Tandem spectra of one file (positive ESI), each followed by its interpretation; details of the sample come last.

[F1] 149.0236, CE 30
strong (>30%): 149.0236 [precursor]
medium (5-30%): 121.0286 [C7H5O2+ (CO lost)] 121.0396
weak (<5%): 93.0335 [C6H5O+ (C2O2 lost)] 111.0443
Assignment: The ion is C8H5O3+. Estimated probability 1.00. RT = 422 s

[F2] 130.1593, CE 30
strong (>30%): 130.1593 [precursor] 88.1123 [C5H14N+ (C3H6 lost)]
medium (5-30%): 74.0967 [C4H12N+ (C4H8 lost)]
weak (<5%): 86.0965
Assignment: The ion is C8H20N+. Class: Organonitrogen compounds. Estimated probability 1.00. RT = 422 s

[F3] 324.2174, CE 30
strong (>30%): 149.0237 [C8H5O3+ (C10H25NO lost)]
medium (5-30%): 205.0858
weak (<5%): 219.1774 227.1695 250.9385
Assignment: The ion is C18H30NO4+. Class: Benzene and substituted derivatives. Estimated probability 0.99. RT = 422 s

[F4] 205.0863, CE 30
strong (>30%): 149.0235 [C8H5O3+ (C4H8 lost)]
weak (<5%): 121.0287
Assignment: The ion is C12H13O3+. Possibly formed in the source. Estimated probability 0.97. RT = 423 s

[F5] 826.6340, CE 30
strong (>30%): 685.6140 [C45H81O4+ (C2H8NO4P lost)]
medium (5-30%): 81.0701 [C6H9+] 95.0857 [C7H11+] 83.0857 [C6H11+] 109.1014 [C8H13+] 97.1014 [C7H13+] 123.1170 [C9H15+]
weak (<5%): 93.0700 [C7H9+] 306.2795 [C20H36NO+] 349.3464 [C24H45O+] 79.0544 121.1013 107.0857 71.0857 135.1172 111.1170 263.2381 137.1325
Assignment: PE 42:3, C47H88NO8P, [M+H]+; phosphatidylethanolamine by its class-specific fragments. RT = 423 s

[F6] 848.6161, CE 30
strong (>30%): 848.6147 [precursor] 164.0085 [C2H8NNaO4P+] 120.9663 707.5956 [C45H80NaO4+ (C2H8NO4P lost)] 805.5723 [C45H83NaO8P+ (C2H5N lost)]
medium (5-30%): 685.6149 [C45H81O4+ (C2H7NNaO4P lost)] 184.0736 95.0857 [C7H11+] 81.0699 [C6H9+]
weak (<5%): 439.2212 145.9976 [C2H6NNaO3P+] 83.0853 [C6H11+] 109.1013 [C8H13+] 725.6061 349.3451 97.1013 123.1166
Assignment: The ion is C47H88NNaO8P+. Class: Glycerophospholipids. Another ion of the same compound would help confirm this. Estimated probability 0.97. RT = 423 s

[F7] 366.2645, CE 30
strong (>30%): 88.1123 [C5H14N+]
medium (5-30%): 88.0758 [C4H10NO+]
weak (<5%): 275.8171 219.1741 304.3555 237.7644
Assignment: Tentative composition C21H36NO4+. Estimated probability 0.87. RT = 424 s

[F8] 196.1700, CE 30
strong (>30%): 196.1698 [precursor]
weak (<5%): 84.0443 [C4H6NO+ (C8H16 lost)] 95.0856 [C7H11+ (C5H11NO lost)] 81.0700 [C6H9+ (C6H13NO lost)]
Assignment: The ion is C12H22NO+. Estimated probability 1.00. RT = 424 s

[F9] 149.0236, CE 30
strong (>30%): 149.0236 [precursor]
medium (5-30%): 121.0285 [C7H5O2+ (CO lost)] 121.0395
weak (<5%): 93.0336 [C6H5O+ (C2O2 lost)] 111.0440 94.9181
Assignment: The ion is C8H5O3+. Estimated probability 1.00. RT = 425 s

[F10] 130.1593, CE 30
strong (>30%): 130.1593 [precursor] 88.1123 [C5H14N+ (C3H6 lost)]
medium (5-30%): 74.0965 [C4H12N+ (C4H8 lost)]
weak (<5%): 86.0968
Assignment: The ion is C8H20N+. Class: Organonitrogen compounds. Estimated probability 1.00. RT = 425 s

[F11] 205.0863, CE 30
strong (>30%): 149.0235 [C8H5O3+ (C4H8 lost)]
Assignment: The ion is C12H13O3+. Possibly formed in the source. Estimated probability 0.97. RT = 425 s

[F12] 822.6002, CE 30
strong (>30%): 164.0085 [C2H8NNaO4P+] 822.5988 [precursor] 120.9663 681.5806 779.5569 [C43H81NaO8P+ (C2H5N lost)] 659.5975
medium (5-30%): 184.0737 95.0858 [C7H11+] 81.0700 [C6H9+] 439.2237 109.1012 [C8H13+]
weak (<5%): 145.9980 [C2H6NNaO3P+] 85.1013 [C6H13+] 71.0856 [C5H11+] 83.0856 97.1014 699.5854 123.1171
Assignment: The ion is C45H86NNaO8P+. Class: Glycerophospholipids. Estimated probability 0.92. RT = 426 s

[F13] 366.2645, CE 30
strong (>30%): 88.1122 [C5H14N+]
medium (5-30%): 88.0757 [C4H10NO+]
weak (<5%): 304.2050 71.0855
Assignment: Tentative composition C21H36NO4+. Estimated probability 0.68. RT = 426 s

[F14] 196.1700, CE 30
strong (>30%): 196.1699 [precursor]
weak (<5%): 95.0859 [C7H11+ (C5H11NO lost)] 84.0445 [C4H6NO+ (C8H16 lost)]
Assignment: The ion is C12H22NO+. Estimated probability 0.99. RT = 427 s

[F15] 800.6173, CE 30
strong (>30%): 659.5984 [C43H79O4+ (C2H8NO4P lost)]
medium (5-30%): 81.0701 [C6H9+] 95.0856 [C7H11+] 109.1014 [C8H13+] 71.0857 [C5H11+] 85.1014 [C6H13+]
weak (<5%): 97.1014 [C7H13+] 83.0858 [C6H11+] 123.1171 306.2790 93.0700 79.0543 107.0858 263.2377 121.1011
Assignment: Fragments are those of a phosphatidylethanolamine. Mass fits PE 40:2, C45H86NO8P, as [M+H]+. RT = 427 s

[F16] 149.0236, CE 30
strong (>30%): 149.0236 [precursor]
medium (5-30%): 121.0285 [C7H5O2+ (CO lost)] 121.0396
weak (<5%): 93.0336 [C6H5O+ (C2O2 lost)] 111.0440 81.9563
Assignment: The ion is C8H5O3+. Estimated probability 1.00. RT = 427 s

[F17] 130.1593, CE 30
strong (>30%): 130.1592 [precursor] 88.1122 [C5H14N+ (C3H6 lost)]
medium (5-30%): 74.0966 [C4H12N+ (C4H8 lost)]
Assignment: The ion is C8H20N+. Estimated probability 1.00. RT = 427 s

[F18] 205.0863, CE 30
strong (>30%): 149.0235 [C8H5O3+ (C4H8 lost)]
weak (<5%): 121.0287
Assignment: The ion is C12H13O3+. Possibly formed in the source. Estimated probability 0.96. RT = 428 s

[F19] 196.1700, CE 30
strong (>30%): 196.1699 [precursor]
weak (<5%): 81.0700 [C6H9+ (C6H13NO lost)] 95.0858 [C7H11+ (C5H11NO lost)] 84.0445 [C4H6NO+ (C8H16 lost)]
Assignment: The ion is C12H22NO+. Estimated probability 1.00. RT = 429 s

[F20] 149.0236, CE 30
strong (>30%): 149.0236 [precursor]
medium (5-30%): 121.0285 [C7H5O2+ (CO lost)] 121.0396
weak (<5%): 93.0334 [C6H5O+ (C2O2 lost)] 111.0446 123.9426
Assignment: The ion is C8H5O3+. Estimated probability 1.00. RT = 430 s

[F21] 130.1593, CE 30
strong (>30%): 130.1592 [precursor] 88.1122 [C5H14N+ (C3H6 lost)]
medium (5-30%): 74.0965 [C4H12N+ (C4H8 lost)]
Assignment: The ion is C8H20N+. Estimated probability 1.00. RT = 430 s

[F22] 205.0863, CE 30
strong (>30%): 149.0235 [C8H5O3+ (C4H8 lost)]
Assignment: The ion is C12H13O3+. Estimated probability 0.96. RT = 430 s.
Ranked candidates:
  4-acetyl-2-prop-2-enoxybenzaldehyde, C=CCOc1cc(C(C)=O)ccc1C=O as [M+H]+ 7%
  Monobutyl phthalate, CCCCOC(=O)c1ccccc1C(=O)O as [M+H-H2O]+ 4%
  something else 89%

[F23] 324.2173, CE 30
strong (>30%): 149.0235 [C8H5O3+ (C10H25NO lost)]
medium (5-30%): 205.0862 304.2354
weak (<5%): 227.8202 239.0549 75.0749 98.1338
Assignment: The ion is C18H30NO4+. Class: Benzene and substituted derivatives. Estimated probability 0.98. RT = 431 s

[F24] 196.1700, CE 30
strong (>30%): 196.1698 [precursor]
weak (<5%): 84.0443 [C4H6NO+ (C8H16 lost)] 95.0860 [C7H11+ (C5H11NO lost)] 81.0698 [C6H9+ (C6H13NO lost)]
Assignment: The ion is C12H22NO+. Estimated probability 1.00. RT = 432 s

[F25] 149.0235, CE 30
strong (>30%): 149.0235 [precursor]
medium (5-30%): 121.0285 [C7H5O2+ (CO lost)] 121.0394
weak (<5%): 93.0334 [C6H5O+ (C2O2 lost)] 111.0439
Assignment: The ion is C8H5O3+. Estimated probability 1.00. RT = 433 s

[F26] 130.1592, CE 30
strong (>30%): 130.1592 [precursor] 88.1122 [C5H14N+ (C3H6 lost)]
medium (5-30%): 74.0964 [C4H12N+ (C4H8 lost)]
weak (<5%): 86.0964 102.9982
Assignment: The ion is C8H20N+. Class: Organonitrogen compounds. Estimated probability 1.00. RT = 433 s

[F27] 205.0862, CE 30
strong (>30%): 149.0235 [C8H5O3+ (C4H8 lost)]
Assignment: The ion is C12H13O3+. Estimated probability 0.96. RT = 433 s

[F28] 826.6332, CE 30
strong (>30%): 685.6140 [C45H81O4+ (C2H8NO4P lost)]
medium (5-30%): 95.0857 [C7H11+] 81.0701 [C6H9+] 93.0701 [C7H9+] 71.0857 [C5H11+]
weak (<5%): 85.1013 [C6H13+] 121.1013 [C9H13+] 109.1014 [C8H13+] 79.0544 [C6H7+] 107.0858 83.0856 97.1014 304.2641 135.1168 123.1170
Assignment: Fragments are those of a phosphatidylethanolamine. Mass fits PE 42:3, C47H88NO8P, as [M+H]+. RT = 433 s

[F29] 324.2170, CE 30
strong (>30%): 149.0236 [C8H5O3+ (C10H25NO lost)]
medium (5-30%): 205.0865
weak (<5%): 220.2706 165.1162 182.9938
Assignment: The ion is C18H30NO4+. Class: Benzene and substituted derivatives. Estimated probability 0.92. RT = 434 s.
Ranked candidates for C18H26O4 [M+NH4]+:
  Dipentyl phthalate, CCCCCOC(=O)c1ccccc1C(=O)OCCCCC 10%
  something else 90%

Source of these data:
Source: Arabidopsis thaliana
Mass spectrometer: Thermo Q Exactive HF hybrid Orbitrap
Sample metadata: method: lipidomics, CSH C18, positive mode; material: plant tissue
Data set: Arabidopsis Nit1 knockout metabolomics
